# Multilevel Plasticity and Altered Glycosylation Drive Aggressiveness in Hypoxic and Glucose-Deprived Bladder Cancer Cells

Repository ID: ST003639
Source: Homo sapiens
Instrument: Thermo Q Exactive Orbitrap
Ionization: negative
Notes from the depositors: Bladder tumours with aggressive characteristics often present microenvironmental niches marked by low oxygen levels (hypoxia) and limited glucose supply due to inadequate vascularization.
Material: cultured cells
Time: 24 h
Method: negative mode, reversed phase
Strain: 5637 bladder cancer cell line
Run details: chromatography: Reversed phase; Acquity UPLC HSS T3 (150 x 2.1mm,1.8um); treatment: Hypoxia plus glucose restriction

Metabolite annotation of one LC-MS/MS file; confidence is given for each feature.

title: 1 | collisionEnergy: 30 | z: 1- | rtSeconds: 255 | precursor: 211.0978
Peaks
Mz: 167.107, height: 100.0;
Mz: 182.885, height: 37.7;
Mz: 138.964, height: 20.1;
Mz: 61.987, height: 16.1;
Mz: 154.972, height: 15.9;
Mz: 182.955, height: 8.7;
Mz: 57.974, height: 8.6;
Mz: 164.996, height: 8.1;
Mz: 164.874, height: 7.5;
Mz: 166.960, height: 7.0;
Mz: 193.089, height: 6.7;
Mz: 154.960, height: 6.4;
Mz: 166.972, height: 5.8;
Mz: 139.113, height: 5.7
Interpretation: Composition C11H15O4-; not identified further. Estimated probability 0.94.
Annotated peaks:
- 139.113: C9H15O- loss of C2O3
- 167.107: C10H15O2- loss of CO2
- 193.089: C11H13O3- loss of H2O

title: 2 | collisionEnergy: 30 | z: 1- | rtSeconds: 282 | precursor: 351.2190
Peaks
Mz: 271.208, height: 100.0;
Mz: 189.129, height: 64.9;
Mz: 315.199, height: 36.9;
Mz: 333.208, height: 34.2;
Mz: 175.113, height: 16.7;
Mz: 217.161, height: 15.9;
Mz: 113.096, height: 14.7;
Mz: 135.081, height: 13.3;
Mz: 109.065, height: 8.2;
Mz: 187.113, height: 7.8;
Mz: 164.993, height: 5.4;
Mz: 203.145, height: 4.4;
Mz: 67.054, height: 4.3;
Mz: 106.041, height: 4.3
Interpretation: Level 2: Prostaglandin E2 | C20H32O5 | [M-H]- | CCCCCC(O)C=CC1C(O)CC(=O)C1CC=CCCCC(=O)O Could also be prostaglandin h2 (CCCCCC(O)C=CC1C2CC(OO2)C1CC=CCCCC(=O)O).
Annotated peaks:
- 135.081: C9H11O-
- 175.113: C12H15O- loss of C8H16O4
- 189.129: C13H17O- loss of C7H14O4
- 217.161: C15H21O- loss of C5H10O4
- 271.208: C19H27O- loss of CH4O4
- 315.199: C20H27O3- loss of 2 H2O
- 333.208: C20H29O4- loss of H2O

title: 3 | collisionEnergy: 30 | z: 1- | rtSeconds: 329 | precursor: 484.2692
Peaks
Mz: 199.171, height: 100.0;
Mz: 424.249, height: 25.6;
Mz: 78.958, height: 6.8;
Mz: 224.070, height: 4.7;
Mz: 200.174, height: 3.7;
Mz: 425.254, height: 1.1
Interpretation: Fragments are those of a lysophosphatidylcholine. Mass fits LPC 12:0, C20H42NO7P, as [M+HCOO]-.
Annotated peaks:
- 199.171: C12H23O2-
- 224.070: C7H15NO5P-
- 424.249: C19H39NO7P- loss of C2H4O2

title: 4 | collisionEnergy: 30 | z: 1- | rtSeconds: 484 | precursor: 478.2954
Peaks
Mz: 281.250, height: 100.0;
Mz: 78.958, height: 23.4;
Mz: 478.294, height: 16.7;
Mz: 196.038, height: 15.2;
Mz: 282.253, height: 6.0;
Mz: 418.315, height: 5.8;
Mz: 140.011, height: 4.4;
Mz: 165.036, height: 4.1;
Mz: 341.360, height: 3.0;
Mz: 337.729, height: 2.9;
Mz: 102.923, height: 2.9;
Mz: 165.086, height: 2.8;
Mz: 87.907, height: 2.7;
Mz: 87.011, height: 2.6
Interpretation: LPE 18:1, C23H46NO7P, [M-H]-; lysophosphatidylethanolamine by its class-specific fragments.
Annotated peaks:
- 196.038: C5H11NO5P-
- 281.250: C18H33O2- loss of C5H12NO5P
- 478.294: C23H45NO7P- (precursor)

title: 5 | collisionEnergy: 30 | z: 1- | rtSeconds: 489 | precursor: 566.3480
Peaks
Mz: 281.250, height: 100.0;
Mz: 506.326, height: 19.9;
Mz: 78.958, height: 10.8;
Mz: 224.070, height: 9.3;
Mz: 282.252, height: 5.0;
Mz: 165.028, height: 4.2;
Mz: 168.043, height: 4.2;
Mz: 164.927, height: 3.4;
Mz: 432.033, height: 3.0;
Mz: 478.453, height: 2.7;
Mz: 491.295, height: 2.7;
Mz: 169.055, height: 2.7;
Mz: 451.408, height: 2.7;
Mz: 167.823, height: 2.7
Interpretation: lysophosphatidylcholine; LPC 18:1; C26H52NO7P; [M+HCOO]-.
Annotated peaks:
- 168.043: C4H11NO4P-
- 224.070: C7H15NO5P-
- 281.250: C18H33O2-
- 506.326: C25H49NO7P- loss of C2H4O2
